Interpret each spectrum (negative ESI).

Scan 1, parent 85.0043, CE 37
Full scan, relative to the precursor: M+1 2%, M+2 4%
57.9933 | 834 CNO2- loss of HCN
71.9931 | 96
77.0776 | 92
85.0044 | 9999 C2HN2O2- (precursor)
What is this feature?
Likely formula C2H2N2O2 ([M-H]-, ion C2HN2O2-). It comes off at 28.5 min.
Structure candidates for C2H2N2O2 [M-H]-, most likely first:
  1-cyano-N-hydroxyformamide, N#CC(=O)NO (0.26)
  not listed (0.74)

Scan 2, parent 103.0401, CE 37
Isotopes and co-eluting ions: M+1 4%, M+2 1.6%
57.0345 | 536 C3H5O- loss of CH2O2
59.0137 | 9999 C2H3O2- loss of C2H4O
70.9810 | 1153
70.9850 | 1990
What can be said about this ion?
The ion is C4H7O3-. It comes off at 28.2 min.

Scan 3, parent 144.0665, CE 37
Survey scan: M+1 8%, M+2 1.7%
58.0297 | 9999 C2H4NO- loss of C4H6O2
73.9423 | 1523
102.0563 | 2375 C4H8NO2- loss of C2H2O
What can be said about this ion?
Likely formula C6H11NO3 ([M-H]-, ion C6H10NO3-). It comes off at 27.7 min.
Structure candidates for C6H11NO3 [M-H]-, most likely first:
  4-acetamidobutanoate, CC(=O)NCCCC(=O)O (0.36)
  not listed (0.64)

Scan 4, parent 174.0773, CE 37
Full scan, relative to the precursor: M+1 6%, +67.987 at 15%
71.1058 | 305
75.0086 | 448 C2H3O3- loss of C5H9NO
102.0561 | 9999 C4H8NO2- loss of C3H4O2
116.0720 | 327
174.0779 | 246 C7H12NO4- (precursor)
Best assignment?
Likely formula C7H13NO4 ([M-H]-, ion C7H12NO4-). Class: Carboxylic acids and derivatives. It comes off at 28.2 min.

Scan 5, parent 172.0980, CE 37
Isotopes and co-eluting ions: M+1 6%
84.0819 | 3264 C5H10N- loss of C3H4O3
85.0296 | 9999 C4H5O2- loss of C4H9NO
86.0613 | 2661 C4H8NO- loss of C4H6O2
137.1652 | 593
172.0980 | 7934 C8H14NO3- (precursor)
Best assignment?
The ion is C8H14NO3-. It comes off at 27.4 min.

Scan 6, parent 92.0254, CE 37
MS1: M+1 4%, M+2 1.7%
65.0145 | 9999 C3HN2- loss of HCN
92.0255 | 2336 C4H2N3- (precursor)
Annotation?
Likely formula C4H3N3 ([M-H]-, ion C4H2N3-). It comes off at 28.1 min.
Structure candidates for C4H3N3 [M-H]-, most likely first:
  2-(aminomethylidene)propanedinitrile, N#CC(C#N)=CN (0.40)
  1H-pyrazole-3-carbonitrile, N#Cc1cc[nH]n1 (0.08)
  1H-pyrazole-4-carbonitrile, N#Cc1cn[nH]c1 (0.05)
  not listed (0.47)

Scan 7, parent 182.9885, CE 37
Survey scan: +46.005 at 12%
68.9958 | 7372 CF3-
112.9858 | 9999 C2F3O2- loss of CHF3
114.1417 | 297
171.2091 | 328
Best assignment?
The ion is C3HF6O2-. It comes off at 28.0 min.

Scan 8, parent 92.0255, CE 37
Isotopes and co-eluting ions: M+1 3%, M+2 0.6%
65.0145 | 9999 C3HN2- loss of HCN
92.0255 | 2365 C4H2N3- (precursor)
Identity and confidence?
Likely formula C4H3N3 ([M-H]-, ion C4H2N3-). Class: Organonitrogen compounds. It comes off at 27.3 min.
Structure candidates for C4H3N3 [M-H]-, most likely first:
  2-(aminomethylidene)propanedinitrile, N#CC(C#N)=CN (0.47)
  2-aminobut-2-enedinitrile, N#CC=C(N)C#N (0.05)
  1H-pyrazole-4-carbonitrile, N#Cc1cn[nH]c1 (0.04)
  not listed (0.44)

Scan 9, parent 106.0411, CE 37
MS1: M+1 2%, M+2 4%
50.9394 | 401
58.0690 | 373
65.0145 | 913 C3HN2- loss of C2H3N
79.0302 | 565 C4H3N2- loss of HCN
106.0410 | 9999 C5H4N3- (precursor)
What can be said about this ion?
The ion is C5H4N3-. It comes off at 27.3 min.

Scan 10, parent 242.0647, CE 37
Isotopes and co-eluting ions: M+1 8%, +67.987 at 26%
102.0562 | 9999 C4H8NO2-
130.0876 | 623 C6H12NO2-
170.0436 | 3752 C5H9NNaO4- loss of C3H4O2
174.0767 | 4338 C7H12NO4- loss of CHNaO2
Identity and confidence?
Likely formula C7H13NO4 ([M-H+HCOONa]-, ion C8H13NNaO6-). Class: Carboxylic acids and derivatives. This ion alone may not settle the call. It comes off at 28.3 min.

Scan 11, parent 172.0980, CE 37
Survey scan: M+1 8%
79.1098 | 541
84.0820 | 3955 C5H10N- loss of C3H4O3
85.0296 | 9062 C4H5O2- loss of C4H9NO
86.0613 | 2505 C4H8NO- loss of C4H6O2
128.1090 | 671 C7H14NO- loss of CO2
130.0867 | 755 C6H12NO2- loss of C2H2O
172.0979 | 9999 C8H14NO3- (precursor)
Identity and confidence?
The ion is C8H14NO3-. It comes off at 27.8 min.

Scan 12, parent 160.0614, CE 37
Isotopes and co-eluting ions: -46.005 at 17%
51.9500 | 1214
59.0138 | 9999 C2H3O2-
64.9341 | 1205
98.9046 | 1138
Which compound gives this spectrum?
The ion is C6H10NO4-. It comes off at 28.3 min.

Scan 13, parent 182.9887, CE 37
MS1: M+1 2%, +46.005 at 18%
68.9957 | 8398 CF3-
71.0438 | 1756
91.9495 | 261
101.0050 | 266
112.9855 | 9999 C2F3O2- loss of CHF3
What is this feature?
The ion is C3HF6O2-. It comes off at 27.6 min.

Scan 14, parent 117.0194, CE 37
73.0294 | 9999 C3H5O2- loss of CO2
90.0102 | 1216
102.8752 | 935
117.0208 | 9711 C4H5O4- (precursor)
What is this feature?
Likely formula C4H6O4 ([M-H]-, ion C4H5O4-). It comes off at 28.1 min.
Structure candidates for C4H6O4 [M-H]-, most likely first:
  Succinic acid, O=C(O)CCC(=O)O (0.40)
  CC(O)C(=O)C(=O)O (0.06)
  Methylmalonic acid, CC(C(=O)O)C(=O)O (0.05)
  not listed (0.49)

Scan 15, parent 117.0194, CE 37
73.0295 | 9613 C3H5O2- loss of CO2
90.0096 | 1456
117.0204 | 9999 C4H5O4- (precursor)
Annotation?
Likely formula C4H6O4 ([M-H]-, ion C4H5O4-). It comes off at 28.5 min.
Structure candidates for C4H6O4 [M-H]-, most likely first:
  Succinic acid, O=C(O)CCC(=O)O (0.30)
  Methylmalonic acid, CC(C(=O)O)C(=O)O (0.04)
  not listed (0.66)

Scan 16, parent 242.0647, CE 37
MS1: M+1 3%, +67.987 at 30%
58.9121 | 619
102.0561 | 9999 C4H8NO2-
130.0870 | 891 C6H12NO2-
170.0442 | 3872 C5H9NNaO4- loss of C3H4O2
174.0773 | 3164 C7H12NO4- loss of CHNaO2
What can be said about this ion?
Likely formula C7H13NO4 ([M-H+HCOONa]-, ion C8H13NNaO6-). Class: Carboxylic acids and derivatives. This ion alone may not settle the call. It comes off at 27.4 min.

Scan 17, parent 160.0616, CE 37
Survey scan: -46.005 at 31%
59.0136 | 9999 C2H3O2-
61.9882 | 975
74.0249 | 1071 C2H4NO2- loss of C4H6O2
131.9848 | 1494
Annotation?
The ion is C6H10NO4-. It comes off at 27.5 min.

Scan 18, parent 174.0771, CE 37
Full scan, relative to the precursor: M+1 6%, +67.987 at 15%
75.0088 | 457 C2H3O3- loss of C5H9NO
102.0560 | 9999 C4H8NO2- loss of C3H4O2
116.0715 | 384
174.0776 | 241 C7H12NO4- (precursor)
Annotation?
Likely formula C7H13NO4 ([M-H]-, ion C7H12NO4-). Class: Carboxylic acids and derivatives. It comes off at 27.4 min.

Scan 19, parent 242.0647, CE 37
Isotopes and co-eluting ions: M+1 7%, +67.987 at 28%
51.0311 | 593
59.9854 | 589
101.9705 | 619
102.0563 | 9999 C4H8NO2-
130.0879 | 1012 C6H12NO2-
153.9936 | 800
170.0440 | 2440 C5H9NNaO4- loss of C3H4O2
174.0774 | 4460 C7H12NO4- loss of CHNaO2
202.0900 | 584
What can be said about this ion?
Likely formula C7H13NO4 ([M-H+HCOONa]-, ion C8H13NNaO6-). Class: Carboxylic acids and derivatives. This ion alone may not settle the call. It comes off at 27.9 min.

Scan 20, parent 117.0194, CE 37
73.0294 | 9403 C3H5O2- loss of CO2
90.0098 | 1295
117.0207 | 9999 C4H5O4- (precursor)
Best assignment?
Likely formula C4H6O4 ([M-H]-, ion C4H5O4-). It comes off at 27.8 min.
Structure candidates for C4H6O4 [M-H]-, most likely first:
  Succinic acid, O=C(O)CCC(=O)O (0.30)
  Methylmalonic acid, CC(C(=O)O)C(=O)O (0.04)
  not listed (0.66)

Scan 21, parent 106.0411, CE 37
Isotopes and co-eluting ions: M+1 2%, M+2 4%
65.0145 | 1615 C3HN2- loss of C2H3N
79.0303 | 745 C4H3N2- loss of HCN
89.0884 | 435
106.0411 | 9999 C5H4N3- (precursor)
What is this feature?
The ion is C5H4N3-. It comes off at 28.6 min.

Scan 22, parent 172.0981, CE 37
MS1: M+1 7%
57.0343 | 767 C3H5O-
84.0818 | 4038 C5H10N- loss of C3H4O3
85.0295 | 9989 C4H5O2- loss of C4H9NO
86.0613 | 2116 C4H8NO- loss of C4H6O2
128.0719 | 565 C6H10NO2- loss of C2H4O
130.0879 | 678 C6H12NO2- loss of C2H2O
172.0981 | 9999 C8H14NO3- (precursor)
What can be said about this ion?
The ion is C8H14NO3-. It comes off at 28.2 min.

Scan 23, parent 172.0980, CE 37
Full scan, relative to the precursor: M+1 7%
71.1051 | 328
75.0087 | 490 C2H3O3- loss of C6H11N
102.0561 | 9999 C4H8NO2- loss of C4H6O
116.0717 | 304
What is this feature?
Likely formula C8H15NO3 ([M-H]-, ion C8H14NO3-). Class: Carboxylic acids and derivatives. It comes off at 27.8 min.

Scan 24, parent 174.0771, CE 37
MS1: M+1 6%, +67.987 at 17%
75.0089 | 617 C2H3O3- loss of C5H9NO
102.0561 | 9999 C4H8NO2- loss of C3H4O2
116.0717 | 236
174.0778 | 249 C7H12NO4- (precursor)
What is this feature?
Likely formula C7H13NO4 ([M-H]-, ion C7H12NO4-). Class: Carboxylic acids and derivatives. It comes off at 28.6 min.

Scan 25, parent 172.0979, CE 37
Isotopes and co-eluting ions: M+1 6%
55.9477 | 614
57.0342 | 715 C3H5O-
70.9832 | 5102
84.0818 | 4099 C5H10N- loss of C3H4O3
85.0295 | 9999 C4H5O2- loss of C4H9NO
86.0612 | 1366 C4H8NO- loss of C4H6O2
172.0983 | 8476 C8H14NO3- (precursor)
Identity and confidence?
Likely formula C8H15NO3 ([M-H]-, ion C8H14NO3-). It comes off at 28.7 min.
Structure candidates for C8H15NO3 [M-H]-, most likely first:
  CC(C)(C(=O)O)N1CCOCC1 (0.32)
  not listed (0.68)

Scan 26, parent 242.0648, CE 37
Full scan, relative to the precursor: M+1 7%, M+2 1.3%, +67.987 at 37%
72.1020 | 610
72.1054 | 536
97.9351 | 508
98.0409 | 478
102.0560 | 9999 C4H8NO2-
130.0872 | 758 C6H12NO2-
170.0437 | 2140 C5H9NNaO4- loss of C3H4O2
174.0775 | 2802 C7H12NO4- loss of CHNaO2
197.7811 | 561
What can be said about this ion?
Likely formula C7H13NO4 ([M-H+HCOONa]-, ion C8H13NNaO6-). Class: Carboxylic acids and derivatives. This ion alone may not settle the call. It comes off at 28.7 min.

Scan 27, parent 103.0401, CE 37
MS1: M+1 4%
55.0557 | 637
57.0345 | 862 C3H5O- loss of CH2O2
59.0137 | 9999 C2H3O2- loss of C2H4O
70.9826 | 4138
103.0402 | 922 C4H7O3- (precursor)
Annotation?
The ion is C4H7O3-. It comes off at 27.8 min.

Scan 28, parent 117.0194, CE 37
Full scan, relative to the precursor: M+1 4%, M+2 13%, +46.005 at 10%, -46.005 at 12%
73.0296 | 8183 C3H5O2- loss of CO2
90.0100 | 1186
117.0208 | 9999
What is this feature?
The ion is C4H5O4-. It comes off at 27.3 min.

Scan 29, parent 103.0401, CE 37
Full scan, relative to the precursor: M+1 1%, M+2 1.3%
59.0137 | 9999 C2H3O2- loss of C2H4O
64.9340 | 440
72.0605 | 972
72.0639 | 549
103.0402 | 1008 C4H7O3- (precursor)
Which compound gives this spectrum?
The ion is C4H7O3-. It comes off at 27.4 min.

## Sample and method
Organism or sample type: Mus musculus
MS platform: Thermo Q Exactive Plus Orbitrap
Preparation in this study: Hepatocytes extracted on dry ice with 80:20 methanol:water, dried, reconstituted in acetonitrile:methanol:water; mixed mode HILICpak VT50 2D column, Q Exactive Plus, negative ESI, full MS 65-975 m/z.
Material: primary hepatocytes
Treatment: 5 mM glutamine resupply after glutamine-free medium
Time: 60 min after glutamine
Genotype: GLS2 knockout
Run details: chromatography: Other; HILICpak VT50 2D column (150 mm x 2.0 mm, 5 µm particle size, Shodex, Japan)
Project: GLS2KO vs WT mouse hepatocytes
Accession: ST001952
